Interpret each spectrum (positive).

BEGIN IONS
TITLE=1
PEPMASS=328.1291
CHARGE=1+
130.0652 375 C9H8N+
131.0762 345
143.0741 393 C10H9N+•
144.0792 572
154.0648 811 C11H8N+
156.0766 393 C6H10N3O2+
157.0951 360
171.0913 999 C11H11N2+
182.0625 348
310.1156 482
END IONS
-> Likely formula C17H17N3O4 ([M+H]+, ion C17H18N3O4+). (p = 0.91). It comes off at 810 s.

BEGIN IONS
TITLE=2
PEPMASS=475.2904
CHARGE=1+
70.0663 307 C4H8N+
120.0799 197 C8H10N+
219.1494 95 C13H19N2O+
227.0647 58
229.1551 999 C11H21N2O3+
360.2489 49 C17H34N3O5+
378.1967 50
415.1764 59
455.0908 62
475.2878 225 C25H39N4O5+ (precursor)
END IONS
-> Likely formula C25H38N4O5 ([M+H]+, ion C25H39N4O5+). (p = 0.95). It comes off at 786 s.
Candidates for C25H38N4O5 [M+H]+, with the chance of each: 0.08 CCC(C)C(NC(=O)C1CCCN1C(=O)C(Cc1ccccc1)NC(=O)C(N)C(C)C)C(=O)O (in silico); 0.07 CC(C)CC(NC(=O)C1CCCN1C(=O)C(Cc1ccccc1)NC(=O)C(N)C(C)C)C(=O)O (in silico); 0.85 something else

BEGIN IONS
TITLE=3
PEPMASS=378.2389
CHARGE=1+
72.0834 262
103.0523 72
120.0812 999 C8H10N+
154.0840 92
219.1334 59 C9H19N2O4+
219.1494 458 C13H19N2O+
233.1672 52
247.1382 58
265.1169 177 C13H17N2O4+
279.1748 162 C18H21N3+•
END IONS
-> Likely formula C20H31N3O4 ([M+H]+, ion C20H32N3O4+). (p = 0.97). It comes off at 776 s.

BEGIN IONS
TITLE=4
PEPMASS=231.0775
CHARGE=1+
103.0504 81
115.0545 77 C9H7+
118.0639 87
130.0639 372
131.0722 92
140.0487 490 C10H6N+ (C2H5NO3 lost)
141.0462 76
157.0766 210 C10H9N2+ (C2H2O3 lost)
167.0579 999 C8H9NO3+•
185.0709 973 C11H9N2O+ (CH2O2 lost)
END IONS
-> Likely formula C12H10N2O3 ([M+H]+, ion C12H11N2O3+). (p = 0.95). It comes off at 813 s.
Candidates for C12H10N2O3 [M+H]+, with the chance of each: 0.21 O=C1NC(C(=O)O)Cc2c1[nH]c1ccccc21; 0.17 O=C1NC(C(=O)O)Cc2c[nH]c3cccc1c23; 0.62 something else

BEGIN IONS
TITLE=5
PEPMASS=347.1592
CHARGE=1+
120.0835 98
126.0918 394 C7H12NO+
136.0775 54
154.0864 999 C8H12NO2+
186.1494 126
209.0459 134 C10H9O5+
287.1431 59
301.1595 60
329.1534 100
347.1599 242 C18H23N2O5+ (precursor)
END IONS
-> The ion is C18H23N2O5+. (p = 0.96). It comes off at 783 s.

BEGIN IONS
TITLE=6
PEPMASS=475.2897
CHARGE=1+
70.0670 260
86.0966 76 C5H12N+
185.1639 60 C10H21N2O+
249.0869 58 C12H13N2O4+
263.1383 999 C14H19N2O3+
310.2026 48 C17H28NO4+
362.1688 226
END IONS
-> Likely formula C25H38N4O5 ([M+H]+, ion C25H39N4O5+). Class: Polypeptides. (p = 0.97). It comes off at 810 s.

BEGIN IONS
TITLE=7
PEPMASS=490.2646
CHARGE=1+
70.0681 212
86.0965 66 C5H12N+
120.0800 234 C8H10N+
130.0654 117 C9H8N+
175.0870 53 C10H11N2O+
217.1081 66
229.1537 999
234.1257 191
260.2072 58 C11H26N5O2+
490.2619 326 C24H36N5O6+ (precursor)
END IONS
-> The ion is C24H36N5O6+. (p = 1.00). It comes off at 792 s.

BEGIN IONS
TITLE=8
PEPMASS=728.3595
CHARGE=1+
226.1171 258
338.1654 238
356.1645 214
373.2074 558
502.2479 140
520.2690 348
693.3336 185
710.3000 136
710.3470 499 C36H46F2N7O6+ (H2O lost)
728.3632 999 C36H48F2N7O7+ (precursor)
END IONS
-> Ion C36H48F2N7O7+; neutral C36H47F2N7O7, RDBE 16; structure open. It comes off at 804 s.

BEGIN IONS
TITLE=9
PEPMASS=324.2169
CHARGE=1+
122.0612 160 C7H8NO+
136.0748 183 C8H10NO+
137.0813 58 C5H13O4+
149.0234 81 C8H5O3+
176.1177 88
204.1369 195
246.1432 65
288.1957 323 C18H26NO2+ (2 H2O lost)
306.2056 999 C18H28NO3+ (H2O lost)
324.2155 416 C18H30NO4+ (precursor)
END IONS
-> Likely formula C18H29NO4 ([M+H]+, ion C18H30NO4+). (p = 0.96). It comes off at 807 s.

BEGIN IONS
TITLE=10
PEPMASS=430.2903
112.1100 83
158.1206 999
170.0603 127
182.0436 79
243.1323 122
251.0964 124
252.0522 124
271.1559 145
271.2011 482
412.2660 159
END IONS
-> No annotation. It comes off at 803 s.

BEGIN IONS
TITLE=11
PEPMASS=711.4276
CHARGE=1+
86.0975 138 C5H12N+
132.1017 550 C6H14NO2+
197.1268 324 C8H15N5O+•
225.1244 90 C11H17N2O3+
338.2066 102
356.2175 999 C17H30N3O5+
711.4261 81 C34H59N6O10+ (precursor)
END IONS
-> The ion is C34H59N6O10+. (p = 0.96). It comes off at 798 s.

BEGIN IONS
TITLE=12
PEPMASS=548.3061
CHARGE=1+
70.0667 125
141.0986 53
187.1440 339 C9H19N2O2+
215.1370 133
263.1376 999
286.1686 82
334.1734 327 C12H24N5O6+
383.2166 41
END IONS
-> Likely formula C27H41N5O7 ([M+H]+, ion C27H42N5O7+). Class: Polypeptides. (p = 0.98). It comes off at 785 s.
Candidates for C27H41N5O7 [M+H]+, with the chance of each: 0.05 CCC(C)C(NC(=O)C(N)C(C)O)C(=O)NC(C)C(=O)N1CCCC1C(=O)NC(Cc1ccccc1)C(=O)O (in silico); 0.05 CC(C)CC(NC(=O)C(N)C(C)O)C(=O)NC(C)C(=O)N1CCCC1C(=O)NC(Cc1ccccc1)C(=O)O (in silico); 0.90 something else

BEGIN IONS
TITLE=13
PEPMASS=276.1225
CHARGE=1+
91.0546 511 C7H7+
117.0552 365 C5H9O3+
128.0608 404
129.0684 338
130.0638 699
132.0811 999 C9H10N+
142.0722 331
212.1112 405
230.1165 963 C14H16NO2+ (CH2O2 lost)
276.1200 264
END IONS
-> Likely formula C15H17NO4 ([M+H]+, ion C15H18NO4+). (p = 0.94). It comes off at 800 s.
Candidates for C15H17NO4 [M+H]+, with the chance of each: 0.09 CN(C)c1ccc(C=C2C(=O)OC(C)(C)OC2=O)cc1; 0.04 C=CCOC(=O)N1Cc2ccccc2CC1CC(=O)O; 0.87 something else

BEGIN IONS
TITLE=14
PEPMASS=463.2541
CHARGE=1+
70.0671 229
120.0814 78 C8H10N+
144.0820 64 C10H10N+
162.0927 77 C10H12NO+
183.1531 46
207.1122 259 C11H15N2O2+
229.1550 999 C11H21N2O3+
END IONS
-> The ion is C23H35N4O6+. (p = 1.00). It comes off at 808 s.

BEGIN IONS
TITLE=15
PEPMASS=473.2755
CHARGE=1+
70.0678 404
86.0978 75
98.0611 45 C5H8NO+
126.0558 49 C6H8NO2+
183.1485 388 C10H19N2O+
211.1445 367 C11H19N2O2+
263.1399 820 C14H19N2O3+
360.1914 999 C19H26N3O4+
473.2758 655 C25H37N4O5+ (precursor)
END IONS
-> Likely formula C25H36N4O5 ([M+H]+, ion C25H37N4O5+). Class: Polypeptides. (p = 0.97). It comes off at 796 s.
Candidates for C25H36N4O5 [M+H]+, with the chance of each: 0.06 CCC(C)C(N)C(=O)N1CCCC1C(=O)N1CCCC1C(=O)NC(Cc1ccccc1)C(=O)O (in silico); 0.05 CC(C)CC(N)C(=O)N1CCCC1C(=O)N1CCCC1C(=O)NC(Cc1ccccc1)C(=O)O (in silico); 0.89 something else

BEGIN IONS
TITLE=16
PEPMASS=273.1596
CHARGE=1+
143.0755 186
144.0809 428 C10H10N+
154.0646 202 C11H8N+
156.0804 186 C11H10N+
167.0716 374
168.0801 999 C12H10N+
180.0805 209 C13H10N+ (C3H11NO2 lost)
181.0883 173 C13H11N+•
196.1097 354
256.1328 433 C16H18NO2+ (NH3 lost)
END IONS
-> Likely formula C16H20N2O2 ([M+H]+, ion C16H21N2O2+). (p = 0.96). It comes off at 807 s.
Candidates for C16H20N2O2 [M+H]+, with the chance of each: 0.13 CC(C)CC1NC(C(=O)O)Cc2c1[nH]c1ccccc21; 0.06 CCCCC1NC(C(=O)O)Cc2c1[nH]c1ccccc21; 0.04 CC(C)=CCc1[nH]c2ccccc2c1CC(N)C(=O)O; 0.77 something else

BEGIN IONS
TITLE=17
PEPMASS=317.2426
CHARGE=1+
69.0733 88
72.0830 56
76.0399 115 C2H6NO2+
86.0989 208
98.0967 232 C6H12N+
132.1056 45
144.1012 999 C7H14NO2+
146.1169 63 C7H16NO2+
299.1494 132
299.2306 93
END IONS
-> The ion is C16H33N2O4+. (p = 0.95). It comes off at 807 s.

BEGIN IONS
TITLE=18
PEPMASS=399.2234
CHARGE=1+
84.0447 999 C4H6NO+
86.0974 751 C5H12N+
129.0647 749
160.1316 827
195.0722 212 C4H11N4O5+
197.1262 568 C5H17N4O4+
212.1033 390 C9H14N3O3+
240.0957 516
271.1658 285 C13H23N2O4+
308.1660 277
END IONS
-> Likely formula C18H30N4O6 ([M+H]+, ion C18H31N4O6+). Class: Carboxylic acids and derivatives. (p = 0.92). It comes off at 796 s.

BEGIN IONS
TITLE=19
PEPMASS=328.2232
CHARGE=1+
70.0678 489
86.0970 353 C5H12N+
144.1031 999 C7H14NO2+
148.0908 135
154.0580 109
157.1354 140
181.0739 331 C9H11NO3+•
181.0860 86 C10H13O3+
227.0782 120
310.1352 210
END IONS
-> Likely formula C16H29N3O4 ([M+H]+, ion C16H30N3O4+). Class: Carboxylic acids and derivatives. (p = 0.93). It comes off at 776 s.

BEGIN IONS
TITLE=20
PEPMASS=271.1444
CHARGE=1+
154.0652 143 C11H8N+
155.0729 73
165.0681 60
166.0694 77
169.0752 58 C11H9N2+
181.0764 224 C12H9N2+ (C4H10O2 lost)
182.0843 999 C12H10N2+•
183.0940 151
225.1387 508 C15H17N2+ (CH2O2 lost)
271.1443 423 C16H19N2O2+ (precursor)
END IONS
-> Likely formula C16H18N2O2 ([M+H]+, ion C16H19N2O2+). (p = 0.94). It comes off at 792 s.

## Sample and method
Source given for the study: vinegar
Instrument: Agilent 5977B,  TripleTOF5600
Run details: material: commercial vinegar
Dataset: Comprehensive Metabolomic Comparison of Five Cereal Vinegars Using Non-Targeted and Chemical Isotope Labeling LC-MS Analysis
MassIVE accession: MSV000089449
